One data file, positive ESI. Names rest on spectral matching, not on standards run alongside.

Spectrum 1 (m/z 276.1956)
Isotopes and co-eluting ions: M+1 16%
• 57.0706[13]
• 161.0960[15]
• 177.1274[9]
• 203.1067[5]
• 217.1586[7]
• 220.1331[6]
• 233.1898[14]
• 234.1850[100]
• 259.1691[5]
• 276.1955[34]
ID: The ion is C17H26NO2+. It comes off at 0.2 min. CE 35.
Candidates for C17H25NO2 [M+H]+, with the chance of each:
  CC(C)(C)c1cc(C2CC(=O)N2)cc(C(C)(C)C)c1O (in silico) (10%)
  3-(3,5-ditert-butyl-2-hydroxyphenyl)prop-2-enamide, CC(C)(C)c1cc(C=CC(N)=O)c(O)c(C(C)(C)C)c1 (3%)
  something else (87%)
Peak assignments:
  57.0706: C4H9+
  161.0960: C11H13O+
  177.1274: C12H17O+ (C5H9NO lost)
  203.1067: C13H15O2+ (C4H11N lost)
  217.1586: C15H21O+ (C2H5NO lost)
  220.1331: C13H18NO2+ (C4H8 lost)
  233.1898: C16H25O+ (HNCO lost)
  234.1850: C15H24NO+ (C2H2O lost)
  259.1691: C17H23O2+ (NH3 lost)
  276.1955: precursor

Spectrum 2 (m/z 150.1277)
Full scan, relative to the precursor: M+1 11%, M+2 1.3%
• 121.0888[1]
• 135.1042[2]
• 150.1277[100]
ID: The ion is C10H16N+. It comes off at 0.2 min. CE 35.
Peak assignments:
  121.0888: C8H11N+•
  135.1042: C9H13N+•
  150.1277: precursor

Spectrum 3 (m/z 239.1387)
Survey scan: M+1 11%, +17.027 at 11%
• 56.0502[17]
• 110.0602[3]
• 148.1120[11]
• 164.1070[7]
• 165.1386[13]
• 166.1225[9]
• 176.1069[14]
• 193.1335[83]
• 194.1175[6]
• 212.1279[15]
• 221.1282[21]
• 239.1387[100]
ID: The ion is C12H19N2O3+. Likely class: Carboxylic acids and derivatives. It comes off at 0.2 min. CE 35.
Candidates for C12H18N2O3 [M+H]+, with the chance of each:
  O=C(O)C1C2CNCC(C2)C2CCCC(=O)N21 (4%)
  2-amino-6-(2-formyl-5-methylpyrrol-1-yl)hexanoic acid, Cc1ccc(C=O)n1CCCCC(N)C(=O)O (in silico) (4%)
  O=C(O)C1CC2(CN1)CC1(CCCC1)NC2=O (3%)
  something else (89%)
Peak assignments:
  56.0502: C3H6N+
  110.0602: C6H8NO+
  148.1120: C10H14N+ (C2H5NO3 lost)
  164.1070: C10H14NO+ (C2H5NO2 lost)
  165.1386: C10H17N2+ (C2H2O3 lost)
  166.1225: C10H16NO+ (C2H3NO2 lost)
  176.1069: C11H14NO+ (CH5NO2 lost)
  193.1335: C11H17N2O+ (CH2O2 lost)
  194.1175: C11H16NO2+ (CH3NO lost)
  212.1279: C11H18NO3+ (HCN lost)
  221.1282: C12H17N2O2+ (H2O lost)
  239.1387: precursor

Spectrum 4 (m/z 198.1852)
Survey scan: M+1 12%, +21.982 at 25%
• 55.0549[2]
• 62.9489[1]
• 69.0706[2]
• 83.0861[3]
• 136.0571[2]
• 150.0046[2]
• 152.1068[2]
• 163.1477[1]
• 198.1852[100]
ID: The ion is C12H24NO+. It comes off at 0.3 min. CE 35.
Peak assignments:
  55.0549: C4H7+
  69.0706: C5H9+
  83.0861: C6H11+
  163.1477: C12H19+ (H2O + NH3 lost)
  198.1852: precursor

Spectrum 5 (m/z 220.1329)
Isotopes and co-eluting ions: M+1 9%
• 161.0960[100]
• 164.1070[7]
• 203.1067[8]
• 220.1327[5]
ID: The ion is C13H18NO2+. It comes off at 0.3 min. CE 35.
Peak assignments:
  161.0960: C11H13O+ (C2H5NO lost)
  164.1070: C10H14NO+ (C3H4O lost)
  203.1067: C13H15O2+ (NH3 lost)
  220.1327: precursor

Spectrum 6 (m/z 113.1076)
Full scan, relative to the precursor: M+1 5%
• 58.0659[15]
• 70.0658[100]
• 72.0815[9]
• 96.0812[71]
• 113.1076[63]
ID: Likely formula C6H12N2 ([M+H]+, ion C6H13N2+). It comes off at 0.5 min. CE 35.
Peak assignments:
  58.0659: C3H8N+ (C3H5N lost)
  70.0658: C4H8N+ (C2H5N lost)
  72.0815: C4H10N+ (C2H3N lost)
  96.0812: C6H10N+ (NH3 lost)
  113.1076: precursor

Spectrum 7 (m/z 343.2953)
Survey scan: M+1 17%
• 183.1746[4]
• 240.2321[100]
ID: [M]+, C19H39N2O3, CCCCCCCCCCCC(=O)NCCC[N+](C)(C)CC(=O)O, Lauramidopropyl betaine [level 2] Chain isomers are possible. (Organic acids and derivatives > Carboxylic acids and derivatives). It comes off at 0.6 min. CE 35.
Peak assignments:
  240.2321: C15H30NO+

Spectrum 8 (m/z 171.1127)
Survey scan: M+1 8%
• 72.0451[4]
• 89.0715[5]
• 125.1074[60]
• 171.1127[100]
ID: Likely formula C8H14N2O2 ([M+H]+, ion C8H15N2O2+). Likely class: Carboxylic acids and derivatives. It comes off at 0.6 min. CE 35.
Peak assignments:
  72.0451: C3H6NO+ (C5H9NO lost)
  89.0715: C3H9N2O+ (C5H6O lost)
  125.1074: C7H13N2+ (CH2O2 lost)
  171.1127: precursor

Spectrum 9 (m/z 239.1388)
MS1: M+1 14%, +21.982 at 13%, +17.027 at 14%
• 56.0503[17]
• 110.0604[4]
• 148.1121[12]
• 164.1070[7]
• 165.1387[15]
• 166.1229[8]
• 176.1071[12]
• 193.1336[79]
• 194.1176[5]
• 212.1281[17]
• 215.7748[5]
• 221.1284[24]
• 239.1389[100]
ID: The ion is C12H19N2O3+. Likely class: Carboxylic acids and derivatives. It comes off at 0.6 min. CE 35.
Peak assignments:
  56.0503: C3H6N+
  110.0604: C6H8NO+
  148.1121: C10H14N+ (C2H5NO3 lost)
  164.1070: C10H14NO+ (C2H5NO2 lost)
  165.1387: C10H17N2+ (C2H2O3 lost)
  166.1229: C10H16NO+ (C2H3NO2 lost)
  176.1071: C11H14NO+ (CH5NO2 lost)
  193.1336: C11H17N2O+ (CH2O2 lost)
  194.1176: C11H16NO2+ (CH3NO lost)
  212.1281: C11H18NO3+ (HCN lost)
  221.1284: C12H17N2O2+ (H2O lost)
  239.1389: precursor

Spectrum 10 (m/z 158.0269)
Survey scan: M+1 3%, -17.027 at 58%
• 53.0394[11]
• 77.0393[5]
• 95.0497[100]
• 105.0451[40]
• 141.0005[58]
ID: C6H7NO2S, seen as [M+H]+. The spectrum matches Benzenesulfonamide, N=S(=O)(O)c1ccccc1 (MSI level 2). It comes off at 0.7 min. CE 35.
Peak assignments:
  53.0394: C4H5+
  77.0393: C6H5+ phenyl
  95.0497: C6H7O+ (HNOS lost)
  141.0005: C6H5O2S+ (NH3 lost)

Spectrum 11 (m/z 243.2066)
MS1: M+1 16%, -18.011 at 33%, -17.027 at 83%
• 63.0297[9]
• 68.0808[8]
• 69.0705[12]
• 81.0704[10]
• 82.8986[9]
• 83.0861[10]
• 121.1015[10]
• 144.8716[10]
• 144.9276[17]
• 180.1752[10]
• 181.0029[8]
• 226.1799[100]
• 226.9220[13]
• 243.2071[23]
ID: The ion is C13H27N2O2+. It comes off at 0.8 min. CE 35.
Peak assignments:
  69.0705: C5H9+
  81.0704: C6H9+
  83.0861: C6H11+
  121.1015: C9H13+
  180.1752: C12H22N+ (CH5NO2 lost)
  226.1799: C13H24NO2+ (NH3 lost)
  243.2071: precursor

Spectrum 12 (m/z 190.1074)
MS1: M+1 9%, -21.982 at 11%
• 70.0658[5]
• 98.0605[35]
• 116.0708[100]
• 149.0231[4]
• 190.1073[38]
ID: The ion is C8H16NO4+. Likely class: Carboxylic acids and derivatives. It comes off at 0.9 min. CE 35.
Peak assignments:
  70.0658: C4H8N+
  98.0605: C5H8NO+ (C3H8O3 lost)
  116.0708: C5H10NO2+ (C3H6O2 lost)
  190.1073: precursor

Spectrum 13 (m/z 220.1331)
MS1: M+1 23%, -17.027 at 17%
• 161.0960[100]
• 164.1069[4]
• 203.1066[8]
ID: The ion is C13H18NO2+. It comes off at 0.9 min. CE 35.
Peak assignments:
  161.0960: C11H13O+ (C2H5NO lost)
  164.1069: C10H14NO+ (C3H4O lost)
  203.1066: C13H15O2+ (NH3 lost)

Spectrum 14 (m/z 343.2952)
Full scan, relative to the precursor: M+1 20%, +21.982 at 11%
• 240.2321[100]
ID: Neutral formula C19H38N2O3 ([M+H]+); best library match Lauramidopropyl betaine, SMILES CCCCCCCCCCCC(=O)NCCC[N+](C)(C)CC(=O)[O-]. Chain isomers are possible. Belongs to Organic acids and derivatives / Carboxylic acids and derivatives. It comes off at 1.0 min. CE 35.
Peak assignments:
  240.2321: C15H30NO+

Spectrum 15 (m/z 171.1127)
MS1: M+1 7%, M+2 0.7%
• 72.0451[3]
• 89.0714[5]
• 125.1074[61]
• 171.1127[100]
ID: Likely formula C8H14N2O2 ([M+H]+, ion C8H15N2O2+). Likely class: Carboxylic acids and derivatives. It comes off at 1.0 min. CE 35.
Peak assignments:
  72.0451: C3H6NO+ (C5H9NO lost)
  89.0714: C3H9N2O+ (C5H6O lost)
  125.1074: C7H13N2+ (CH2O2 lost)
  171.1127: precursor

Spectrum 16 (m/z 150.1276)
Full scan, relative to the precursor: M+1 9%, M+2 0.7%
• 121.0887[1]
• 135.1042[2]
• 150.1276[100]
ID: The ion is C10H16N+. It comes off at 1.0 min. CE 35.
Peak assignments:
  121.0887: C8H11N+•
  135.1042: C9H13N+•
  150.1276: precursor

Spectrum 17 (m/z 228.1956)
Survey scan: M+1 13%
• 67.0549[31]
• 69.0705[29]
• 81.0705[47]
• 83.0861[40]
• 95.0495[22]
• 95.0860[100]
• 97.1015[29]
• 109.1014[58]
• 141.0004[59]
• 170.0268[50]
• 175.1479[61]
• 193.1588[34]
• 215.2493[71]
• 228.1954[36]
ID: The ion is C13H26NO2+. It comes off at 1.1 min. CE 35.
Peak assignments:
  67.0549: C5H7+
  69.0705: C5H9+
  81.0705: C6H9+
  83.0861: C6H11+
  95.0495: C6H7O+
  95.0860: C7H11+
  97.1015: C7H13+
  109.1014: C8H13+
  175.1479: C13H19+ (2 H2O + NH3 lost)
  193.1588: C13H21O+ (H2O + NH3 lost)
  228.1954: precursor

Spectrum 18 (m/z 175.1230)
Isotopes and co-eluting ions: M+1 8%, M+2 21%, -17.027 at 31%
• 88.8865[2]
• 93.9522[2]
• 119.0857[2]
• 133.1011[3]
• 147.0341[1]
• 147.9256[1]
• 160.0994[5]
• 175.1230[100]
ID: The ion is C11H15N2+. It comes off at 1.2 min. CE 35.
Peak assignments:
  119.0857: C9H11+ (C2H4N2 lost)
  133.1011: C10H13+ (CH2N2 lost)
  160.0994: C10H12N2+•
  175.1230: precursor

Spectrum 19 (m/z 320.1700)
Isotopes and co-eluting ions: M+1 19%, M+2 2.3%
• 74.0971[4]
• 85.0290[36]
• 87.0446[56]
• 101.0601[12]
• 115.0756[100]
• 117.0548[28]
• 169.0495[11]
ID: The ion is C14H26NO7+. It comes off at 1.6 min. CE 35.
Peak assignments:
  85.0290: C4H5O2+
  87.0446: C4H7O2+
  101.0601: C5H9O2+
  115.0756: C6H11O2+
  117.0548: C5H9O3+
  169.0495: C8H9O4+

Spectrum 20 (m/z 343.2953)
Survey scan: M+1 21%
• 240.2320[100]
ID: The ion is C19H39N2O3+. Likely class: Carboxylic acids and derivatives. It comes off at 2.1 min. CE 35.
Peak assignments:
  240.2320: C15H30NO+

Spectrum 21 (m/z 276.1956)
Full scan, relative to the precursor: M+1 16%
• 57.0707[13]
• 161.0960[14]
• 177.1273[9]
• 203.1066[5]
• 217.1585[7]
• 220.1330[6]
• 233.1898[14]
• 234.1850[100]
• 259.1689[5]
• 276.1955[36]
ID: The ion is C17H26NO2+. It comes off at 2.3 min. CE 35.
Candidates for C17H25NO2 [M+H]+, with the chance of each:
  CC(C)(C)c1cc(C2CC(=O)N2)cc(C(C)(C)C)c1O (in silico) (10%)
  3-(3,5-ditert-butyl-2-hydroxyphenyl)prop-2-enamide, CC(C)(C)c1cc(C=CC(N)=O)c(O)c(C(C)(C)C)c1 (3%)
  something else (87%)
Peak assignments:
  57.0707: C4H9+
  161.0960: C11H13O+
  177.1273: C12H17O+ (C5H9NO lost)
  203.1066: C13H15O2+ (C4H11N lost)
  217.1585: C15H21O+ (C2H5NO lost)
  220.1330: C13H18NO2+ (C4H8 lost)
  233.1898: C16H25O+ (HNCO lost)
  234.1850: C15H24NO+ (C2H2O lost)
  276.1955: precursor

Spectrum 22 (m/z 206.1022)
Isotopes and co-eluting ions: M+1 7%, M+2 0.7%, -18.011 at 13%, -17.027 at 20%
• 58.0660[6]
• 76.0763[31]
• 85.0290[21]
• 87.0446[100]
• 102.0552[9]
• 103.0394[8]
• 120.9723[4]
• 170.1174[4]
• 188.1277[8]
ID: The ion is C8H16NO5+. It comes off at 2.6 min. CE 35.
Peak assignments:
  58.0660: C3H8N+
  76.0763: C3H10NO+
  85.0290: C4H5O2+
  87.0446: C4H7O2+
  102.0552: C4H8NO2+
  103.0394: C4H7O3+

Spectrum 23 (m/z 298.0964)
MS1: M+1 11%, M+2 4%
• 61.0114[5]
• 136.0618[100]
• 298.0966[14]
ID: Putatively 5'-methylthioadenosine (C11H15N5O3S, [M+H]+): CSCC1OC(n2cnc3c(N)ncnc32)C(O)C1O. Belongs to Nucleosides, nucleotides, and analogues / 5-deoxyribonucleosides. It comes off at 2.6 min. CE 35.
Peak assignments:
  61.0114: C2H5S+
  136.0618: C5H6N5+ protonated adenine
  298.0966: precursor

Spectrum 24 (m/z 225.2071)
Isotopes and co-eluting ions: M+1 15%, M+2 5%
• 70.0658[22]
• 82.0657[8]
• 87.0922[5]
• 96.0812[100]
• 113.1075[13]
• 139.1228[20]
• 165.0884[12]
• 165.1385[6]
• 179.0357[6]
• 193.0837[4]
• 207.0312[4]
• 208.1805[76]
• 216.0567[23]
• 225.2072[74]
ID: Likely formula C12H24N4 ([M+H]+, ion C12H25N4+). It comes off at 2.6 min. CE 35.
Candidates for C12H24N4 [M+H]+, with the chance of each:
  CC1CC2NC(C)NC3NC(C)CC(N1)C23 (14%)
  5,12-dimethyl-1,4,8,11-tetrazacyclotetradeca-4,11-diene, CC1=NCCNCCC(C)=NCCNCC1 (10%)
  CC1CC2NC(C)CC3NC(C)CC(N1)N32 (4%)
  something else (72%)
Peak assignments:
  70.0658: C4H8N+
  82.0657: C5H8N+
  87.0922: C4H11N2+
  96.0812: C6H10N+
  113.1075: C6H13N2+
  139.1228: C8H15N2+ (C4H10N2 lost)
  165.1385: C10H17N2+ (C2H8N2 lost)
  208.1805: C12H22N3+ (NH3 lost)
  225.2072: precursor

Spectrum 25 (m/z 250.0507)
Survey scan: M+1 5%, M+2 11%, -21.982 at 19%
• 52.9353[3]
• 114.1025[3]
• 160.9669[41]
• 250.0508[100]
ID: The ion is C7H17KNO4S+. Another ion of the same compound would help confirm this. It comes off at 2.8 min. CE 35.
Peak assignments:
  160.9669: C3H6KO3S+ (C4H11NO lost)
  250.0508: precursor

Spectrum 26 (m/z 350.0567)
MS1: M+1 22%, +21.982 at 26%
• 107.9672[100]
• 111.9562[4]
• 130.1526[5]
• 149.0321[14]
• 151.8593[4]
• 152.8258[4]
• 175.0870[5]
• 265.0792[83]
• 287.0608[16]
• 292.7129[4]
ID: Not annotated. It comes off at 2.9 min. CE 35.

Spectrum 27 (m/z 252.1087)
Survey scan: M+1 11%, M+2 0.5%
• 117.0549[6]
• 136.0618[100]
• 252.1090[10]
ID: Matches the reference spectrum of Deoxyadenosine. Formula C10H13N5O3, ion [M+H]+, structure Nc1ncnc2c1ncn2C1CC(O)C(CO)O1. Belongs to Purine nucleosides. It comes off at 3.7 min. CE 35.
Peak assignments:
  117.0549: C5H9O3+ (piece *C1CC(O)C(CO)O1)
  136.0618: C5H6N5+ protonated adenine
  252.1090: precursor

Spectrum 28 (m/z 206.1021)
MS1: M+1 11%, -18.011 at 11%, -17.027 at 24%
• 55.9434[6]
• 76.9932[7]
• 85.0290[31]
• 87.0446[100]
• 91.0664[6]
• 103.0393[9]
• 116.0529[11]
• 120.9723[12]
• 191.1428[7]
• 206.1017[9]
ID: The ion is C8H16NO5+. It comes off at 3.8 min. CE 35.
Candidates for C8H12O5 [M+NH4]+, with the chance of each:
  4-(3-oxobutanoyloxy)butanoic acid, CC(=O)CC(=O)OCCCC(=O)O (in silico) (7%)
  1,4-dioxan-2-yl 3-oxobutanoate, CC(=O)CC(=O)OC1COCCO1 (3%)
  something else (90%)
Peak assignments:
  85.0290: C4H5O2+
  87.0446: C4H7O2+
  103.0393: C4H7O3+
  206.1017: precursor

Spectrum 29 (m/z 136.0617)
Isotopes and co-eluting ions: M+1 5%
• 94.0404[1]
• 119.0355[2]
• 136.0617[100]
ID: The ion is C5H6N5+. It comes off at 3.8 min. CE 35.
Peak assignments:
  94.0404: C4H4N3+ (CH2N2 lost)
  119.0355: C5H3N4+ (NH3 lost)
  136.0617: precursor

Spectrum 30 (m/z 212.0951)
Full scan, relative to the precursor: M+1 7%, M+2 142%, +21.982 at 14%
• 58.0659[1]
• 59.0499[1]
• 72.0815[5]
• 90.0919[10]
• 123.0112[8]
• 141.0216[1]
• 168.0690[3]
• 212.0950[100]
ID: The ion is C7H18NO4S+. Likely class: Organic sulfonic acids and derivatives. It comes off at 4.2 min. CE 35.
Peak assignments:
  58.0659: C3H8N+
  59.0499: C3H7O+
  72.0815: C4H10N+
  90.0919: C4H12NO+
  123.0112: C3H7O3S+ (C4H11NO lost)
  141.0216: C3H9O4S+ (C4H9N lost)
  168.0690: C5H14NO3S+ (C2H4O lost)
  212.0950: precursor

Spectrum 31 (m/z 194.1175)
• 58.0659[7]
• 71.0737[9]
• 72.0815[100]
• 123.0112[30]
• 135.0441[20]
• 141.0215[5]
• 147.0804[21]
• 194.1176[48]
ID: The ion is C11H16NO2+. It comes off at 4.6 min. CE 35.
Peak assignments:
  58.0659: C3H8N+
  72.0815: C4H10N+
  135.0441: C8H7O2+ (C3H9N lost)
  147.0804: C10H11O+ (CH5NO lost)
  194.1176: precursor

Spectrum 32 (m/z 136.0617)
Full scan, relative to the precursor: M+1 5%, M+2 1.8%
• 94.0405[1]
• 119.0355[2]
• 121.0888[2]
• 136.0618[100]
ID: The ion is C5H6N5+. It comes off at 4.7 min. CE 35.
Peak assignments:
  94.0405: C4H4N3+ (CH2N2 lost)
  119.0355: C5H3N4+ (NH3 lost)
  136.0618: precursor

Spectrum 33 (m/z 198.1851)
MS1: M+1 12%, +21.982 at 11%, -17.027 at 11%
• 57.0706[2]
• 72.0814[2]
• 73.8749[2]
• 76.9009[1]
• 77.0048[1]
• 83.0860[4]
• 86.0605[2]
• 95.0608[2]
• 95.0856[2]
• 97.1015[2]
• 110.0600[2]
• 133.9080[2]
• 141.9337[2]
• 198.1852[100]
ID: The ion is C12H24NO+. It comes off at 4.7 min. CE 35.
Peak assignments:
  57.0706: C4H9+
  72.0814: C4H10N+
  83.0860: C6H11+
  86.0605: C4H8NO+
  95.0856: C7H11+
  97.1015: C7H13+
  198.1852: precursor

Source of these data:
Mass spectrometer: Q Exactive
Preparation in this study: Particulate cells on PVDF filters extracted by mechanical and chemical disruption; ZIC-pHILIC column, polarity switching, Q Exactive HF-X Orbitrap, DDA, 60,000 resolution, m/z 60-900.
Run type: standard
Method: HILIC positive mode DDA
Material: standard mix of compounds in water
This injection: chromatography: HILIC; SeQuant ZIC- pHILIC (150 x 2.1mm,5um); sample source: Standards
Project: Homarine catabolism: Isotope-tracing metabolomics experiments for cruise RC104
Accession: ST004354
